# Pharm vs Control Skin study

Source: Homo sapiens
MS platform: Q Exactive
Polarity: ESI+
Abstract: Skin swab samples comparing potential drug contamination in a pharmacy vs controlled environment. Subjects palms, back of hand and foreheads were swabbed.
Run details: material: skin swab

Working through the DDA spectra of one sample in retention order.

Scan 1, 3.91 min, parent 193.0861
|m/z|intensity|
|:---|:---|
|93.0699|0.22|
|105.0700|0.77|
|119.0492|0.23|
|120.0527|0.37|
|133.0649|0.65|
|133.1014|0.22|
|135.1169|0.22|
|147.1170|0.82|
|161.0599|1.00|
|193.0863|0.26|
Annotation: The ion is C11H13O3+.
Peaks: m/z 193.0863 precursor; m/z 161.0599 C10H9O2+; m/z 133.0649 C9H9O+; m/z 119.0492 C8H7O+; m/z 105.0700 C8H9+; m/z 93.0699 C7H9+

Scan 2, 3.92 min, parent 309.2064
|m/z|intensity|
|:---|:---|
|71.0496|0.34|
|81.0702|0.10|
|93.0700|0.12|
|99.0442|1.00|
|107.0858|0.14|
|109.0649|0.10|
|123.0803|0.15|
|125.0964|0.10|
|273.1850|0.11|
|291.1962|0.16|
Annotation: The ion is C18H29O4+.
Peaks: m/z 291.1962 C18H27O3+; m/z 273.1850 C18H25O2+; m/z 109.0649 C7H9O+; m/z 107.0858 C8H11+; m/z 99.0442 C5H7O2+; m/z 93.0700 C7H9+; m/z 81.0702 C6H9+; m/z 71.0496 C4H7O+

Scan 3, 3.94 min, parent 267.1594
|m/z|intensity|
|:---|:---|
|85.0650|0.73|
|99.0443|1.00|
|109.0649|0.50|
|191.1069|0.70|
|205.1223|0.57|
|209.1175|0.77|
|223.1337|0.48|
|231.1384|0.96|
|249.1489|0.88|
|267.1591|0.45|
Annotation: The ion is C15H23O4+.
Peaks: m/z 267.1591 precursor; m/z 249.1489 C15H21O3+; m/z 231.1384 C15H19O2+; m/z 223.1337 C13H19O3+; m/z 209.1175 C12H17O3+; m/z 205.1223 C13H17O2+; m/z 191.1069 C12H15O2+; m/z 109.0649 C7H9O+; m/z 99.0443 C5H7O2+; m/z 85.0650 C5H9O+

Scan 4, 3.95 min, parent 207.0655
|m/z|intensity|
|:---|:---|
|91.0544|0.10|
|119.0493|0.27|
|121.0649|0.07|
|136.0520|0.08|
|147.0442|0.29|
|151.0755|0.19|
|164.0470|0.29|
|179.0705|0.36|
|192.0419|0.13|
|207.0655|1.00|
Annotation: C11H11O4+; most likely C11H10O4 as [M+H]+. No structure assigned.
Peaks: m/z 207.0655 precursor; m/z 192.0419 C10H8O4+•; m/z 179.0705 C10H11O3+; m/z 164.0470 C9H8O3+•; m/z 151.0755 C9H11O2+; m/z 147.0442 C9H7O2+; m/z 136.0520 C8H8O2+•; m/z 121.0649 C8H9O+; m/z 119.0493 C8H7O+; m/z 91.0544 C7H7+

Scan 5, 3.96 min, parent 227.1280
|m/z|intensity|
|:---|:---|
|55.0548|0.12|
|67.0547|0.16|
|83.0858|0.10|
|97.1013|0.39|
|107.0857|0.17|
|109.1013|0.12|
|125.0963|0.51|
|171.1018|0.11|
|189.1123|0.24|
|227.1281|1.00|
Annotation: The ion is C12H19O4+. Possibly formed in the source.
Peaks: m/z 227.1281 precursor; m/z 189.1123 C9H17O4+; m/z 171.1018 C9H15O3+; m/z 109.1013 C8H13+; m/z 107.0857 C8H11+; m/z 97.1013 C7H13+; m/z 83.0858 C6H11+; m/z 67.0547 C5H7+; m/z 55.0548 C4H7+

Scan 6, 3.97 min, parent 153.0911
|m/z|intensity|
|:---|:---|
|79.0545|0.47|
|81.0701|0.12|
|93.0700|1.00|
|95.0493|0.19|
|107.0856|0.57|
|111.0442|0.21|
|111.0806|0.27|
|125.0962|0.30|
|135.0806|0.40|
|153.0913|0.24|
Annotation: The ion is C9H13O2+. Possibly formed in the source.
Peaks: m/z 153.0913 precursor; m/z 111.0806 C7H11O+; m/z 111.0442 C6H7O2+; m/z 107.0856 C8H11+; m/z 95.0493 C6H7O+; m/z 93.0700 C7H9+; m/z 81.0701 C6H9+; m/z 79.0545 C6H7+

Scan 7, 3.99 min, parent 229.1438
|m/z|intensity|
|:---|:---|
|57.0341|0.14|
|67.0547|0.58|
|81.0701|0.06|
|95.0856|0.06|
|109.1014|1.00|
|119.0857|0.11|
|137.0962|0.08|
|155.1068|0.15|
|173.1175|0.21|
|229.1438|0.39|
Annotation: C12H21O4+; most likely C12H20O4 as [M+H]+. No structure assigned.
Peaks: m/z 229.1438 precursor; m/z 173.1175 C9H17O3+; m/z 155.1068 C9H15O2+; m/z 137.0962 C9H13O+; m/z 119.0857 C9H11+; m/z 109.1014 C8H13+; m/z 95.0856 C7H11+; m/z 81.0701 C6H9+; m/z 67.0547 C5H7+; m/z 57.0341 C3H5O+

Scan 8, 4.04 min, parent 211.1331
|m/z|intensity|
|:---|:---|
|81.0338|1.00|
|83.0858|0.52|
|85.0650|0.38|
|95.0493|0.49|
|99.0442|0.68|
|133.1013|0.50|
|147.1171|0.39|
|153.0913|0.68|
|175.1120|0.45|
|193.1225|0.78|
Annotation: The ion is C12H19O3+.
Peaks: m/z 193.1225 C12H17O2+; m/z 175.1120 C12H15O+; m/z 153.0913 C9H13O2+; m/z 147.1171 C11H15+; m/z 133.1013 C10H13+; m/z 99.0442 C5H7O2+; m/z 95.0493 C6H7O+; m/z 85.0650 C5H9O+; m/z 83.0858 C6H11+; m/z 81.0338 C5H5O+

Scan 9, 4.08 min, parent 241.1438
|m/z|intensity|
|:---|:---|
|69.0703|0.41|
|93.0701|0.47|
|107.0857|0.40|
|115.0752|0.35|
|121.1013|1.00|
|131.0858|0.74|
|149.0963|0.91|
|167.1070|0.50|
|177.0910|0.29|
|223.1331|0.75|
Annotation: C13H21O4+; most likely C13H20O4 as [M+H]+. No structure assigned.
Peaks: m/z 223.1331 C13H19O3+; m/z 177.0910 C11H13O2+; m/z 167.1070 C10H15O2+; m/z 149.0963 C10H13O+; m/z 131.0858 C10H11+; m/z 121.1013 C9H13+; m/z 115.0752 C6H11O2+; m/z 107.0857 C8H11+; m/z 93.0701 C7H9+; m/z 69.0703 C5H9+

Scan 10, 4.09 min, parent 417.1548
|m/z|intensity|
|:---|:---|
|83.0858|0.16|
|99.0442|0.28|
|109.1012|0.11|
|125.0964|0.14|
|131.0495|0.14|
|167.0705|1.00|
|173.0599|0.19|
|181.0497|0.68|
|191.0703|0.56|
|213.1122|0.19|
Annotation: The ion is C22H25O8+.
Peaks: m/z 213.1122 C11H17O4+; m/z 191.0703 C11H11O3+; m/z 181.0497 C9H9O4+; m/z 173.0599 C11H9O2+; m/z 167.0705 C9H11O3+; m/z 131.0495 C9H7O+; m/z 109.1012 C8H13+; m/z 99.0442 C5H7O2+; m/z 83.0858 C6H11+

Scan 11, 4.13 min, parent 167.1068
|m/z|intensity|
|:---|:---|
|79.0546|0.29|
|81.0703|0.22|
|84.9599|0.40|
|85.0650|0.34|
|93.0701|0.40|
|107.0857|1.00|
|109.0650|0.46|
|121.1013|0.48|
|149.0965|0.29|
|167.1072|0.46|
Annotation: The ion is C10H15O2+.
Peaks: m/z 167.1072 precursor; m/z 149.0965 C10H13O+; m/z 121.1013 C9H13+; m/z 109.0650 C7H9O+; m/z 107.0857 C8H11+; m/z 93.0701 C7H9+; m/z 85.0650 C5H9O+; m/z 81.0703 C6H9+; m/z 79.0546 C6H7+

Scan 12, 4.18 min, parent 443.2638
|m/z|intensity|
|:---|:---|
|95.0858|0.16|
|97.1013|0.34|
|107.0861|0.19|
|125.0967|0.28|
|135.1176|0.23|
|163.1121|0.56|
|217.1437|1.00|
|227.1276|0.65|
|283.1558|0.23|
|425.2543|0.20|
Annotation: C23H39O8+; most likely C23H38O8 as [M+H]+. No structure assigned.
Peaks: m/z 425.2543 C23H37O7+; m/z 227.1276 C12H19O4+; m/z 217.1437 C11H21O4+; m/z 163.1121 C11H15O+; m/z 135.1176 C10H15+; m/z 107.0861 C8H11+; m/z 97.1013 C7H13+; m/z 95.0858 C7H11+

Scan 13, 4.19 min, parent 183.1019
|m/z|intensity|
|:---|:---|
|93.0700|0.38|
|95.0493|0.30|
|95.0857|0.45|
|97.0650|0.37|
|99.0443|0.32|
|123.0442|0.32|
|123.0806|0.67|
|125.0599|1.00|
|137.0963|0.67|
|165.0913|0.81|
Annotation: The ion is C10H15O3+.
Peaks: m/z 165.0913 C10H13O2+; m/z 137.0963 C9H13O+; m/z 125.0599 C7H9O2+; m/z 123.0442 C7H7O2+; m/z 99.0443 C5H7O2+; m/z 97.0650 C6H9O+; m/z 95.0857 C7H11+; m/z 95.0493 C6H7O+; m/z 93.0700 C7H9+

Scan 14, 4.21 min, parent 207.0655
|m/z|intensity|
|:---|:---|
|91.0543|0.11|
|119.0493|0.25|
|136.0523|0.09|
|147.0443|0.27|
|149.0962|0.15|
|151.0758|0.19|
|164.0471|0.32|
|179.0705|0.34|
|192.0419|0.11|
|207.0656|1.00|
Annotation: The ion is C11H11O4+.
Peaks: m/z 207.0656 precursor; m/z 192.0419 C10H8O4+•; m/z 179.0705 C10H11O3+; m/z 164.0471 C9H8O3+•; m/z 151.0758 C9H11O2+; m/z 147.0443 C9H7O2+; m/z 136.0523 C8H8O2+•; m/z 119.0493 C8H7O+; m/z 91.0543 C7H7+

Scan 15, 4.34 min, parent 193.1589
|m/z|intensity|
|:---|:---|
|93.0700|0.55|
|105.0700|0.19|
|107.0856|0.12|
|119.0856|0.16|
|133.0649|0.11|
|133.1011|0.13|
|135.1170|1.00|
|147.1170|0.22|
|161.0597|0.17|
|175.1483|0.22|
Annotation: C13H21O+; most likely C13H20O as [M+H]+. No structure assigned.
Peaks: m/z 175.1483 C13H19+; m/z 147.1170 C11H15+; m/z 135.1170 C10H15+; m/z 133.1011 C10H13+; m/z 119.0856 C9H11+; m/z 107.0856 C8H11+; m/z 105.0700 C8H9+; m/z 93.0700 C7H9+

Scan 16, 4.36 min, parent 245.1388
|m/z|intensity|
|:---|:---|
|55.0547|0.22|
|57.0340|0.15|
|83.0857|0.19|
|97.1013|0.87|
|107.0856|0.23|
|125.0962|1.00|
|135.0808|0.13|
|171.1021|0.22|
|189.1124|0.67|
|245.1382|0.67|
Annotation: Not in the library, but it fragments like Diethyl 2-methyl-3-oxosuccinate (CCOC(=O)C(=O)C(C)C(=O)OCC) offset by +42.0470 = +C3H6. So [M+H]+ of C12H20O5. Treat the relationship as a lead only.
Peaks: m/z 245.1382 precursor; m/z 189.1124 C9H17O4+; m/z 171.1021 C9H15O3+; m/z 107.0856 C8H11+; m/z 97.1013 C7H13+; m/z 83.0857 C6H11+; m/z 57.0340 C3H5O+; m/z 55.0547 C4H7+

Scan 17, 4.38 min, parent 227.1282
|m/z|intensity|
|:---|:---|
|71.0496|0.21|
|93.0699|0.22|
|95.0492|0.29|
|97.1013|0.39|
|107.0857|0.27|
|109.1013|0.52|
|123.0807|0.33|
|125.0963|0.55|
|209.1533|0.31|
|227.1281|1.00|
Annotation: The ion is C12H19O4+.
Peaks: m/z 227.1281 precursor; m/z 109.1013 C8H13+; m/z 107.0857 C8H11+; m/z 97.1013 C7H13+; m/z 95.0492 C6H7O+; m/z 93.0699 C7H9+; m/z 71.0496 C4H7O+

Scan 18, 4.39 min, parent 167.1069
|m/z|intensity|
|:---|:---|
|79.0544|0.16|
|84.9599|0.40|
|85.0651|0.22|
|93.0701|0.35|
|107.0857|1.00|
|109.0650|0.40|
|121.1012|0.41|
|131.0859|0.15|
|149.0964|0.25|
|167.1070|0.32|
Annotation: The ion is C10H15O2+.
Peaks: m/z 167.1070 precursor; m/z 149.0964 C10H13O+; m/z 131.0859 C10H11+; m/z 121.1012 C9H13+; m/z 109.0650 C7H9O+; m/z 107.0857 C8H11+; m/z 93.0701 C7H9+; m/z 85.0651 C5H9O+; m/z 79.0544 C6H7+

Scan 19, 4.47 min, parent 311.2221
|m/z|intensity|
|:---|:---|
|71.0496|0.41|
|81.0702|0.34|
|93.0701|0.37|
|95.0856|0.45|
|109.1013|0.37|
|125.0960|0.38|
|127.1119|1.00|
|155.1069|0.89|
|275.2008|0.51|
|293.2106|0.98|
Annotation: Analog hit: 8-hydroxy-8-(3-octyloxiran-2-yl)octanoic acid | CCCCCCCCC1OC1C(O)CCCCCCC(=O)O | [M+H-H2O]+ | delta +13.9793 | +O -H2. That gives C18H31O4+. Treat the relationship as a lead only.
Peaks: m/z 293.2106 C18H29O3+; m/z 275.2008 C18H27O2+; m/z 155.1069 C9H15O2+; m/z 109.1013 C8H13+; m/z 95.0856 C7H11+; m/z 93.0701 C7H9+; m/z 81.0702 C6H9+; m/z 71.0496 C4H7O+

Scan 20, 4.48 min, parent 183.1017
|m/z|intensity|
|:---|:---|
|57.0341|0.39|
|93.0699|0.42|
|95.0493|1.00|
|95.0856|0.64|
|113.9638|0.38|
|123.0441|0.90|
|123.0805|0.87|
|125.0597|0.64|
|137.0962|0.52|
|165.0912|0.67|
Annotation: The ion is C10H15O3+.
Peaks: m/z 165.0912 C10H13O2+; m/z 137.0962 C9H13O+; m/z 125.0597 C7H9O2+; m/z 123.0441 C7H7O2+; m/z 95.0856 C7H11+; m/z 95.0493 C6H7O+; m/z 93.0699 C7H9+; m/z 57.0341 C3H5O+

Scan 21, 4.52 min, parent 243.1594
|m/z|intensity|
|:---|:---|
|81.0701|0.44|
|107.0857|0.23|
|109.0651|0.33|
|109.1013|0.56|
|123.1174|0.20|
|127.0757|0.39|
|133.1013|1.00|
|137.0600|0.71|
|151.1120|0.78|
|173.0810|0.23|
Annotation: C13H23O4+; most likely C13H22O4 as [M+H]+. No structure assigned.
Peaks: m/z 173.0810 C8H13O4+; m/z 151.1120 C10H15O+; m/z 133.1013 C10H13+; m/z 127.0757 C7H11O2+; m/z 123.1174 C9H15+; m/z 109.1013 C8H13+; m/z 109.0651 C7H9O+; m/z 107.0857 C8H11+; m/z 81.0701 C6H9+

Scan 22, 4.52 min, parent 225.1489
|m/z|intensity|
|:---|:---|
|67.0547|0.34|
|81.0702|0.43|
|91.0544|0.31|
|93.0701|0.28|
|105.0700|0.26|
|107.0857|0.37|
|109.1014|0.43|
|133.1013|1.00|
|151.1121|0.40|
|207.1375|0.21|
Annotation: C13H21O3+; most likely C13H20O3 as [M+H]+. No structure assigned.
Peaks: m/z 207.1375 C13H19O2+; m/z 151.1121 C10H15O+; m/z 133.1013 C10H13+; m/z 109.1014 C8H13+; m/z 107.0857 C8H11+; m/z 105.0700 C8H9+; m/z 93.0701 C7H9+; m/z 91.0544 C7H7+; m/z 81.0702 C6H9+; m/z 67.0547 C5H7+

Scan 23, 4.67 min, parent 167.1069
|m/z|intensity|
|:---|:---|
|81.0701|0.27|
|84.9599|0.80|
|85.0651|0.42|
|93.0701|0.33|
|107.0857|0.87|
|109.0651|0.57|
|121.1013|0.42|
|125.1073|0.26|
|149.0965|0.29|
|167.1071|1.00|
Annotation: The ion is C10H15O2+.
Peaks: m/z 167.1071 precursor; m/z 149.0965 C10H13O+; m/z 121.1013 C9H13+; m/z 109.0651 C7H9O+; m/z 107.0857 C8H11+; m/z 93.0701 C7H9+; m/z 85.0651 C5H9O+; m/z 81.0701 C6H9+

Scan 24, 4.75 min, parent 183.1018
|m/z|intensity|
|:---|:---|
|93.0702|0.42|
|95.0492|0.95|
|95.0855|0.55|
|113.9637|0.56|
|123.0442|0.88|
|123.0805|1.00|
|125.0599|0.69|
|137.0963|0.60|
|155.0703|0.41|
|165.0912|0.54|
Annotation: The ion is C10H15O3+.
Peaks: m/z 165.0912 C10H13O2+; m/z 155.0703 C8H11O3+; m/z 137.0963 C9H13O+; m/z 125.0599 C7H9O2+; m/z 123.0442 C7H7O2+; m/z 95.0855 C7H11+; m/z 95.0492 C6H7O+; m/z 93.0702 C7H9+

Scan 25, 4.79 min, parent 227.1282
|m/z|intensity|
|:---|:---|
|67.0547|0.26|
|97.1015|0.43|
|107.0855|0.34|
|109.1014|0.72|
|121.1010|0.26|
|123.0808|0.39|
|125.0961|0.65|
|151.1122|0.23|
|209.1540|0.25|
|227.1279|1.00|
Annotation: The ion is C12H19O4+.
Peaks: m/z 227.1279 precursor; m/z 151.1122 C10H15O+; m/z 121.1010 C9H13+; m/z 109.1014 C8H13+; m/z 107.0855 C8H11+; m/z 97.1015 C7H13+; m/z 67.0547 C5H7+

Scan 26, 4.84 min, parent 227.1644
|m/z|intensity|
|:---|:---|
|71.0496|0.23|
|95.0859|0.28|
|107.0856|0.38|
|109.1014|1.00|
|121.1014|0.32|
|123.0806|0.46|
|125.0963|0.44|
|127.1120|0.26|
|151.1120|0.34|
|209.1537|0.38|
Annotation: C13H23O3+; most likely C13H22O3 as [M+H]+. No structure assigned.
Peaks: m/z 209.1537 C13H21O2+; m/z 151.1120 C10H15O+; m/z 127.1120 C8H15O+; m/z 121.1014 C9H13+; m/z 109.1014 C8H13+; m/z 107.0856 C8H11+; m/z 95.0859 C7H11+; m/z 71.0496 C4H7O+

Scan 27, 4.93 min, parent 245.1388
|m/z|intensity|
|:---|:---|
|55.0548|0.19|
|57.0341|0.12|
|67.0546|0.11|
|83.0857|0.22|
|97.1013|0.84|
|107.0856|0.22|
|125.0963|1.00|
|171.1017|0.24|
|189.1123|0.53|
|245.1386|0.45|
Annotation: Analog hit: Diethyl 2-methyl-3-oxosuccinate | CCOC(=O)C(=O)C(C)C(=O)OCC | [M+H]+ | delta +42.0470 | +C3H6. So [M+H]+ of C12H20O5. Treat the relationship as a lead only.
Peaks: m/z 245.1386 precursor; m/z 189.1123 C9H17O4+; m/z 171.1017 C9H15O3+; m/z 107.0856 C8H11+; m/z 97.1013 C7H13+; m/z 83.0857 C6H11+; m/z 67.0546 C5H7+; m/z 57.0341 C3H5O+; m/z 55.0548 C4H7+

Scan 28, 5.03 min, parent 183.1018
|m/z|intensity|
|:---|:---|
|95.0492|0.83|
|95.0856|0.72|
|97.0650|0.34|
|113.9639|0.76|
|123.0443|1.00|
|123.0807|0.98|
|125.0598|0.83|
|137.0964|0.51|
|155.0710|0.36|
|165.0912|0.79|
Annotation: The ion is C10H15O3+.
Peaks: m/z 165.0912 C10H13O2+; m/z 155.0710 C8H11O3+; m/z 137.0964 C9H13O+; m/z 125.0598 C7H9O2+; m/z 123.0443 C7H7O2+; m/z 97.0650 C6H9O+; m/z 95.0856 C7H11+; m/z 95.0492 C6H7O+

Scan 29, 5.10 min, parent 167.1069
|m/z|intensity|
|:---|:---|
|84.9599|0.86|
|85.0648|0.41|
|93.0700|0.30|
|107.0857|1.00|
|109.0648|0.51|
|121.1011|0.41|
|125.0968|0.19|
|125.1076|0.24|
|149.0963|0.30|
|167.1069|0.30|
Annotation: The ion is C10H15O2+.
Peaks: m/z 167.1069 precursor; m/z 149.0963 C10H13O+; m/z 121.1011 C9H13+; m/z 109.0648 C7H9O+; m/z 107.0857 C8H11+; m/z 93.0700 C7H9+; m/z 85.0648 C5H9O+

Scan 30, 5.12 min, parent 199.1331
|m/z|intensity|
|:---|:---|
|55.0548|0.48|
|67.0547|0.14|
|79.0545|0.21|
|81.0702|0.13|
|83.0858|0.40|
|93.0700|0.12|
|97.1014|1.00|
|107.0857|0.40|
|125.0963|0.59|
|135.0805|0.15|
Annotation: The ion is C11H19O3+.
Ranked candidates for C11H20O4 [M+H-H2O]+: azelaic acid monoethyl ester, CCOC(=O)CCCCCCCC(=O)O: 0.28; something else: 0.72
Peaks: m/z 107.0857 C8H11+; m/z 97.1014 C7H13+; m/z 93.0700 C7H9+; m/z 83.0858 C6H11+; m/z 81.0702 C6H9+; m/z 79.0545 C6H7+; m/z 67.0547 C5H7+; m/z 55.0548 C4H7+
